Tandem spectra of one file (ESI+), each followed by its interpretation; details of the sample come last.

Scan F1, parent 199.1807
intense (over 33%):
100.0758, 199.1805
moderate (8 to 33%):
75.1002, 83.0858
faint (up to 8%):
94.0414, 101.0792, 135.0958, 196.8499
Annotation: Likely formula C11H22N2O ([M+H]+, ion C11H23N2O+). It comes off at 0.2 min.
Peak assignments: 83.0858: C6H11+ (C5H12N2O lost); 100.0758: C5H10NO+ (C6H13N lost); 199.1805: precursor
Ranked candidates for C11H22N2O [M+H]+: 3-cyclohexyl-1,1-diethylurea, CCN(CC)C(=O)NC1CCCCC1 (25%); something else (75%)

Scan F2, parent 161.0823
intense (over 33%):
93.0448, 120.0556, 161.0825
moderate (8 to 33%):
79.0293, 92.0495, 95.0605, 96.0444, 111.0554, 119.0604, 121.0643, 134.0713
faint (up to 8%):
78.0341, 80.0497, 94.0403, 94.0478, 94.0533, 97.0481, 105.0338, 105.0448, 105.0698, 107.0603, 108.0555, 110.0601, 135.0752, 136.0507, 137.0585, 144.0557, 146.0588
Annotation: The ion is C8H9N4+. It comes off at 0.2 min.
Peak assignments: 79.0293: C4H3N2+ (C4H6N2 lost); 92.0495: C6H6N+ (C2H3N3 lost); 93.0448: C5H5N2+ (C3H4N2 lost); 94.0403: C4H4N3+ (C4H5N lost); 95.0605: C5H7N2+ (C3H2N2 lost); 105.0448: C6H5N2+ (C2H4N2 lost); 107.0603: C6H7N2+ (C2H2N2 lost); 108.0555: C5H6N3+ (C3H3N lost); 119.0604: C7H7N2+ (CH2N2 lost); 120.0556: C6H6N3+ (C2H3N lost); 121.0643: C6H7N3+•; 134.0713: C7H8N3+ (HCN lost); 161.0825: precursor

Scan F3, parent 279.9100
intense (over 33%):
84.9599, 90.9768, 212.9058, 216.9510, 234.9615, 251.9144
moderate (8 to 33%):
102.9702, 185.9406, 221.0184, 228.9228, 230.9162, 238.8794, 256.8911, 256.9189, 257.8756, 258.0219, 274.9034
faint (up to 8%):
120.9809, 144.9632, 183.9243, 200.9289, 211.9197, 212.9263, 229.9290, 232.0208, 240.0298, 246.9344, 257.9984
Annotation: Not annotated. It comes off at 0.6 min.

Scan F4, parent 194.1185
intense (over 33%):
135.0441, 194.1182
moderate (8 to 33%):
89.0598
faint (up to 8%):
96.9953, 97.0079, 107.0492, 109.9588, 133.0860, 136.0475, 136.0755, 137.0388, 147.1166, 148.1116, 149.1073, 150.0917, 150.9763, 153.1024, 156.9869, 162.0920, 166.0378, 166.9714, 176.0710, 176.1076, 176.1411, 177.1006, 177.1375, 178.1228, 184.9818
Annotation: The ion is C11H16NO2+. It comes off at 0.6 min.
Peak assignments: 107.0492: C7H7O+ (C4H9NO lost); 135.0441: C8H7O2+ (C3H9N lost); 176.1076: C11H14NO+ (H2O lost); 194.1182: precursor
Ranked candidates for C11H16NO2 [M]+: (4-carboxyphenyl)methyl-trimethylazanium, C[N+](C)(C)Cc1ccc(C(=O)O)cc1 (15%); C[N+](C)(C)CC(=O)c1ccc(O)cc1 (in silico) (7%); something else (78%)

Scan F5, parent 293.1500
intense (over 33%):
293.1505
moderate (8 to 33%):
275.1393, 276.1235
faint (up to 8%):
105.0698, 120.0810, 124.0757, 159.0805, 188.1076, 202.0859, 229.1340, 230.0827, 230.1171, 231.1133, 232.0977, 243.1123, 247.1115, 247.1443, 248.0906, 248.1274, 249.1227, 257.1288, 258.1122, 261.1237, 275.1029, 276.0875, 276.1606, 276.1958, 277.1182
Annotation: The ion is C15H21N2O4+. It comes off at 0.7 min.
Peak assignments: 105.0698: C8H9+ (C7H12N2O4 lost); 120.0810: C8H10N+ (C7H11NO4 lost); 124.0757: C7H10NO+ (C8H11NO3 lost); 159.0805: C11H11O+ (C4H10N2O3 lost); 188.1076: C12H14NO+ (C3H7NO3 lost); 202.0859: C12H12NO2+ (C3H9NO2 lost); 229.1340: C14H17N2O+ (CH2O2 + H2O lost); 230.0827: C13H12NO3+ (C2H9NO lost); 230.1171: C14H16NO2+ (CH5NO2 lost); 231.1133: C13H15N2O2+ (C2H6O2 lost); 232.0977: C13H14NO3+ (C2H7NO lost); 243.1123: C14H15N2O2+ (CH6O2 lost); 247.1443: C14H19N2O2+ (CH2O2 lost); 248.0906: C13H14NO4+ (C2H7N lost); 248.1274: C14H18NO3+ (CH3NO lost); 249.1227: C13H17N2O3+ (C2H4O lost); 257.1288: C15H17N2O2+ (2 H2O lost); 258.1122: C15H16NO3+ (H2O + NH3 lost); 261.1237: C14H17N2O3+ (CH4O lost); 275.1393: C15H19N2O3+ (H2O lost); 276.1235: C15H18NO4+ (NH3 lost); 277.1182: C14H17N2O4+ (CH4 lost); 293.1505: precursor

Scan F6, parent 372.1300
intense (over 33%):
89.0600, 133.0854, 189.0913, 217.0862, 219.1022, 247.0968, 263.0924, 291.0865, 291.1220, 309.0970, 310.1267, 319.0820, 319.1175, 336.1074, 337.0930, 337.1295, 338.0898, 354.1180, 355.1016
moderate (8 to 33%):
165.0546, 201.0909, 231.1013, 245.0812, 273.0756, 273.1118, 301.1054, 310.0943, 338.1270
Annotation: The ion is C16H22NO9+. It comes off at 0.7 min.
Peak assignments: 89.0600: C4H9O2+; 133.0854: C6H13O3+; 165.0546: C9H9O3+; 189.0913: C12H13O2+ (C4H9NO7 lost); 201.0909: C13H13O2+ (C3H9NO7 lost); 217.0862: C13H13O3+ (C3H9NO6 lost); 219.1022: C13H15O3+ (C3H7NO6 lost); 231.1013: C14H15O3+ (C2H7NO6 lost); 245.0812: C14H13O4+ (C2H9NO5 lost); 247.0968: C14H15O4+ (C2H7NO5 lost); 263.0924: C14H15O5+ (C2H7NO4 lost); 273.0756: C15H13O5+ (CH9NO4 lost); 291.0865: C15H15O6+ (CH7NO3 lost); 309.0970: C15H17O7+ (CH5NO2 lost); 310.0943: C14H16NO7+ (C2H6O2 lost); 319.0820: C16H15O7+ (2 H2O + NH3 lost); 336.1074: C16H18NO7+ (2 H2O lost); 337.0930: C16H17O8+ (H2O + NH3 lost); 354.1180: C16H20NO8+ (H2O lost); 355.1016: C16H19O9+ (NH3 lost)

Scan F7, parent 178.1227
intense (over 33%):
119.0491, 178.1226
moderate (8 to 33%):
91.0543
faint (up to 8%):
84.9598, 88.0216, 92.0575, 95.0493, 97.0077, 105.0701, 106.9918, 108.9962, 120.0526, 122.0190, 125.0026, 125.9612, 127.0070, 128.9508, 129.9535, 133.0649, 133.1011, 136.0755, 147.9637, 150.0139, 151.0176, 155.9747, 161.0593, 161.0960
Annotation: The ion is C11H16NO+. It comes off at 1.3 min.
Peak assignments: 91.0543: C7H7+ (C4H9NO lost); 119.0491: C8H7O+ (C3H9N lost); 178.1226: precursor

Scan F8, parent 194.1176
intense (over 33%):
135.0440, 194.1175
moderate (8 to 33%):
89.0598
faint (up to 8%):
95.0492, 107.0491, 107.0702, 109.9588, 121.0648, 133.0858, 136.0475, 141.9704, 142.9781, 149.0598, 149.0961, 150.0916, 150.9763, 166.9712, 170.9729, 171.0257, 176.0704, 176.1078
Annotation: The ion is C11H16NO2+. It comes off at 1.6 min.
Peak assignments: 107.0491: C7H7O+ (C4H9NO lost); 135.0440: C8H7O2+ (C3H9N lost); 194.1175: precursor

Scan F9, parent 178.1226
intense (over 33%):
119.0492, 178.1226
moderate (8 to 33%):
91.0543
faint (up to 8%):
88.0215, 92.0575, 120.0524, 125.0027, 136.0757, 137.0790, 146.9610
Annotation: The ion is C11H16NO+. It comes off at 1.8 min.
Peak assignments: 91.0543: C7H7+ (C4H9NO lost); 119.0492: C8H7O+ (C3H9N lost); 136.0757: C8H10NO+ (C3H6 lost); 178.1226: precursor
Ranked candidates for C11H16NO [M]+: trimethyl(phenacyl)azanium, C[N+](C)(C)CC(=O)c1ccccc1 (15%); [(E)-2-(4-hydroxyphenyl)ethenyl]-trimethylazanium, C[N+](C)(C)C=Cc1ccc(O)cc1 (5%); trimethyl-(4-methylbenzoyl)azanium, Cc1ccc(C(=O)[N+](C)(C)C)cc1 (3%); something else (77%)

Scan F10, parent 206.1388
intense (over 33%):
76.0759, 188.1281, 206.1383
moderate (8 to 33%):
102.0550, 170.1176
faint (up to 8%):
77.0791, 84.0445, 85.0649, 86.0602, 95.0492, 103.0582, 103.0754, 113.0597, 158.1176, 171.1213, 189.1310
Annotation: Level 2: Dexpanthenol | C9H19NO4 | [M+H]+ | CC(C)(CO)C(O)C(=O)NCCCO. (Fatty Acyls). It comes off at 1.9 min.
Peak assignments: 76.0759: C3H10NO+ (C6H10O3 lost); 84.0445: C4H6NO+ (C5H14O3 lost); 85.0649: C5H9O+ (C4H11NO3 lost); 86.0602: C4H8NO+ (C5H12O3 lost); 95.0492: C6H7O+ (C3H13NO3 lost); 102.0550: C4H8NO2+ (*C(=O)NCCCO); 103.0754: C5H11O2+ (*C(O)C(C)(C)CO); 113.0597: C6H9O2+ (C3H11NO2 lost); 170.1176: C9H16NO2+ (2 H2O lost); 188.1281: C9H18NO3+ (H2O lost); 206.1383: precursor

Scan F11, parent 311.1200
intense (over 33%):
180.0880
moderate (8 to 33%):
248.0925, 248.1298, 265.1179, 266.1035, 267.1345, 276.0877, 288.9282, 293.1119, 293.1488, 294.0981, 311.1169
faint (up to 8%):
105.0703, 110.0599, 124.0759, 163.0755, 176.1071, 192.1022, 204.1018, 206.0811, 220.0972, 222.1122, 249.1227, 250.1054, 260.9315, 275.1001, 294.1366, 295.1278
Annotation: No annotation. It comes off at 2.1 min.

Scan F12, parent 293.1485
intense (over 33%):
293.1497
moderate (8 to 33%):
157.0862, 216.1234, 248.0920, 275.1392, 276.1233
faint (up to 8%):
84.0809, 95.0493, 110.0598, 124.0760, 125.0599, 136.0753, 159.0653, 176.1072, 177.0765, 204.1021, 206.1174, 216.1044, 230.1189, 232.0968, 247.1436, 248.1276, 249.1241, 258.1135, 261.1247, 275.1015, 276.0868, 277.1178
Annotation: The ion is C15H21N2O4+. It comes off at 2.7 min.
Peak assignments: 84.0809: C5H10N+; 95.0493: C6H7O+ (C9H14N2O3 lost); 110.0598: C6H8NO+ (C9H13NO3 lost); 124.0760: C7H10NO+ (C8H11NO3 lost); 125.0599: C7H9O2+ (C8H12N2O2 lost); 136.0753: C8H10NO+ (C7H11NO3 lost); 157.0862: C8H13O3+ (C7H8N2O lost); 159.0653: C7H11O4+ (C8H10N2 lost); 176.1072: C11H14NO+ (C4H7NO3 lost); 204.1021: C12H14NO2+ (C3H7NO2 lost); 206.1174: C12H16NO2+ (C3H5NO2 lost); 216.1234: C10H18NO4+ (C5H3N lost); 230.1189: C14H16NO2+ (CH5NO2 lost); 232.0968: C13H14NO3+ (C2H7NO lost); 247.1436: C14H19N2O2+ (CH2O2 lost); 248.0920: C13H14NO4+ (C2H7N lost); 248.1276: C14H18NO3+ (CH3NO lost); 249.1241: C13H17N2O3+ (C2H4O lost); 258.1135: C15H16NO3+ (H2O + NH3 lost); 261.1247: C14H17N2O3+ (CH4O lost); 275.1392: C15H19N2O3+ (H2O lost); 276.1233: C15H18NO4+ (NH3 lost); 277.1178: C14H17N2O4+ (CH4 lost); 293.1497: precursor

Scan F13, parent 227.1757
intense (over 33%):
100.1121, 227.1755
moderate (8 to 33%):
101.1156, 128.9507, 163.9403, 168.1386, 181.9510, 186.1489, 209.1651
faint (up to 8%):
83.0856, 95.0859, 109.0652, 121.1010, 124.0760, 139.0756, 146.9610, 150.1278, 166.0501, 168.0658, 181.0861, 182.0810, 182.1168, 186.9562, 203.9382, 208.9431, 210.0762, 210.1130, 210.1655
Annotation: The ion is C12H23N2O2+. It comes off at 2.8 min.
Peak assignments: 100.1121: C6H14N+ (C6H9NO2 lost); 168.1386: C10H18NO+ (C2H5NO lost); 186.1489: C10H20NO2+ (C2H3N lost); 209.1651: C12H21N2O+ (H2O lost); 227.1755: precursor

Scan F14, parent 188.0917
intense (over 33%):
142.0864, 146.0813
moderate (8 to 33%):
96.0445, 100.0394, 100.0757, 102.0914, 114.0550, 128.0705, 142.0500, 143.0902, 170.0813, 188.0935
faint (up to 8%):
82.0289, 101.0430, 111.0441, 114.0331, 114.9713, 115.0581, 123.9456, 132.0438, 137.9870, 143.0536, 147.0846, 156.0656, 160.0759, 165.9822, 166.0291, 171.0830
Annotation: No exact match. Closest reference: Arecoline, COC(=O)C1=CCCN(C)C1 ([M+H]+ 156.1019), shifted by +31.9898 (+O2). Ion C8H14NO4+, neutral C8H13NO4. Treat the relationship as a lead only. It comes off at 2.8 min.
Peak assignments: 100.0394: C4H6NO2+ (C4H8O2 lost); 114.0550: C5H8NO2+ (C3H6O2 lost); 128.0705: C6H10NO2+ (C2H4O2 lost); 142.0500: C6H8NO3+ (C2H6O lost); 142.0864: C7H12NO2+ (CH2O2 lost); 146.0813: C6H12NO3+ (C2H2O lost); 188.0935: precursor

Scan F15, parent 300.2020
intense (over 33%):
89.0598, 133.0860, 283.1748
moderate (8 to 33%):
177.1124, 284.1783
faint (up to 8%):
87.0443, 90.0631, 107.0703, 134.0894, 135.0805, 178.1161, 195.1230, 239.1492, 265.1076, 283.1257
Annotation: Hexaethylene glycol, OCCOCCOCCOCCOCCOCCO; C12H26O7, [M+NH4]+. No standard was run. Class: Organooxygen compounds. It comes off at 2.9 min.
Peak assignments: 89.0598: C4H9O2+ (*CCOCCO); 133.0860: C6H13O3+ (*CCOCCOCCO); 195.1230: C8H19O5+ (*OCCOCCOCCOCCO); 283.1748: C12H27O7+ (NH3 lost)
Ranked candidates for C12H26O7 [M+NH4]+: Hexaethylene glycol, OCCOCCOCCOCCOCCOCCO (94%); something else (6%)

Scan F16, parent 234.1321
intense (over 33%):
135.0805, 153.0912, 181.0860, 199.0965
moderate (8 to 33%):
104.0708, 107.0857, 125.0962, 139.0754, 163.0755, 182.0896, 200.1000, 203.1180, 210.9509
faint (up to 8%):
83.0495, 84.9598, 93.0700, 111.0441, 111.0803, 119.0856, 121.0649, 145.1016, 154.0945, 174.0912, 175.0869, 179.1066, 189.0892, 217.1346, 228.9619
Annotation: The ion is C10H20NO5+. It comes off at 3.1 min.
Peak assignments: 83.0495: C5H7O+ (C5H13NO4 lost); 93.0700: C7H9+ (C3H11NO5 lost); 107.0857: C8H11+ (C2H9NO5 lost); 111.0441: C6H7O2+ (C4H13NO3 lost); 111.0803: C7H11O+ (C3H9NO4 lost); 119.0856: C9H11+ (CH9NO5 lost); 125.0962: C8H13O+ (C2H7NO4 lost); 135.0805: C9H11O+ (CH9NO4 lost); 139.0754: C8H11O2+ (C2H9NO3 lost); 153.0912: C9H13O2+ (CH7NO3 lost); 163.0755: C10H11O2+ (H9NO3 lost); 181.0860: C10H13O3+ (2 H2O + NH3 lost); 199.0965: C10H15O4+ (H2O + NH3 lost)

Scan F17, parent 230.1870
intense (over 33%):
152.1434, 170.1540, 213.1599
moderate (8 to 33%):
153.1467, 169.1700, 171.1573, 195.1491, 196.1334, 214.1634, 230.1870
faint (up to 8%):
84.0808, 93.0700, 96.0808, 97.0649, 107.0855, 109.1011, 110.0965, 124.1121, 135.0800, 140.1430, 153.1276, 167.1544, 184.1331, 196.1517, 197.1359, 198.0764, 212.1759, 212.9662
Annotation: The ion is C11H24N3O2+. It comes off at 3.2 min.
Peak assignments: 96.0808: C6H10N+ (C5H14N2O2 lost); 110.0965: C7H12N+ (C4H12N2O2 lost); 152.1434: C10H18N+ (CH6N2O2 lost); 169.1700: C10H21N2+ (CH3NO2 lost); 170.1540: C10H20NO+ (CH4N2O lost); 195.1491: C11H19N2O+ (H2O + NH3 lost); 213.1599: C11H21N2O2+ (NH3 lost); 230.1870: precursor

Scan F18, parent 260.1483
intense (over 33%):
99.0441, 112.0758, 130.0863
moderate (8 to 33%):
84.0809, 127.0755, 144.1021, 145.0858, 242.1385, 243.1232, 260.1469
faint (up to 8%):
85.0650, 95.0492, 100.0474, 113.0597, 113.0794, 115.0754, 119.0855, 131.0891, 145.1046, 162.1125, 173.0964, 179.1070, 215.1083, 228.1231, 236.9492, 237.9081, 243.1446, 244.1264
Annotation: The ion is C12H22NO5+. It comes off at 3.3 min.
Peak assignments: 95.0492: C6H7O+ (C6H15NO4 lost); 99.0441: C5H7O2+ (C7H15NO3 lost); 127.0755: C7H11O2+ (C5H11NO3 lost); 145.0858: C7H13O3+ (C5H9NO2 lost); 162.1125: C7H16NO3+ (C5H6O2 lost); 242.1385: C12H20NO4+ (H2O lost); 243.1232: C12H19O5+ (NH3 lost); 260.1469: precursor

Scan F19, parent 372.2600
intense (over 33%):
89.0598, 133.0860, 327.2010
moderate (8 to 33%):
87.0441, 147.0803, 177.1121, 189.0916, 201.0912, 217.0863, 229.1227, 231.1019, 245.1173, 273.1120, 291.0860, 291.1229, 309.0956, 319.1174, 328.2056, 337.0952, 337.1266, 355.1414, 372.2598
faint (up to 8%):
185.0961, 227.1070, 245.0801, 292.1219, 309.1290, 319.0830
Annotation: Likely formula C16H34O8 ([M+NH4]+, ion C16H38NO8+). Class: Organooxygen compounds. It comes off at 3.3 min.
Peak assignments: 87.0441: C4H7O2+; 89.0598: C4H9O2+; 133.0860: C6H13O3+; 147.0803: C10H11O+; 177.1121: C8H17O4+ (C8H21NO4 lost); 185.0961: C13H13O+ (C3H25NO7 lost); 189.0916: C12H13O2+ (C4H25NO6 lost); 327.2010: C14H31O8+ (C2H7N lost); 372.2598: precursor
Ranked candidates for C16H34O8 [M+NH4]+: CCOCCOCCOCCOCCOCCOCCOCCO (20%); something else (80%)

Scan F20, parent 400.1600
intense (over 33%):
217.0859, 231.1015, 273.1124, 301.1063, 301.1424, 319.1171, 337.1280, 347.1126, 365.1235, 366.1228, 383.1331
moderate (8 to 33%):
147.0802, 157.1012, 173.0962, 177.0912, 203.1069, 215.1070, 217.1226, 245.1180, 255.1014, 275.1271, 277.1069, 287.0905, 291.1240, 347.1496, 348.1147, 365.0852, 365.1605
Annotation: Likely formula C18H22O9 ([M+NH4]+, ion C18H26NO9+). It comes off at 3.5 min.
Peak assignments: 147.0802: C10H11O+; 157.1012: C12H13+; 173.0962: C12H13O+; 177.0912: C11H13O2+; 203.1069: C13H15O2+ (C5H11NO7 lost); 215.1070: C14H15O2+ (C4H11NO7 lost); 217.0859: C13H13O3+ (C5H13NO6 lost); 217.1226: C14H17O2+ (C4H9NO7 lost); 231.1015: C14H15O3+ (C4H11NO6 lost); 245.1180: C15H17O3+ (C3H9NO6 lost); 255.1014: C16H15O3+ (C2H11NO6 lost); 273.1124: C16H17O4+ (C2H9NO5 lost); 275.1271: C16H19O4+ (C2H7NO5 lost); 277.1069: C15H17O5+ (C3H9NO4 lost); 287.0905: C16H15O5+ (C2H11NO4 lost); 291.1240: C16H19O5+ (C2H7NO4 lost); 301.1063: C17H17O5+ (CH9NO4 lost); 319.1171: C17H19O6+ (CH7NO3 lost); 337.1280: C17H21O7+ (CH5NO2 lost); 347.1126: C18H19O7+ (2 H2O + NH3 lost); 365.1235: C18H21O8+ (H2O + NH3 lost); 383.1331: C18H23O9+ (NH3 lost)

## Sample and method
Source given for the study: environmental samples
MS platform: Q Exactive
Preparation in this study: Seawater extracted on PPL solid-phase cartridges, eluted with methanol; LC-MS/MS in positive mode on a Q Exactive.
Sample: method: positive mode; material: seawater dissolved organic matter; extract: PPL solid-phase extraction
Title: Marine DOM Hawaii K-Bay Survey
Accession: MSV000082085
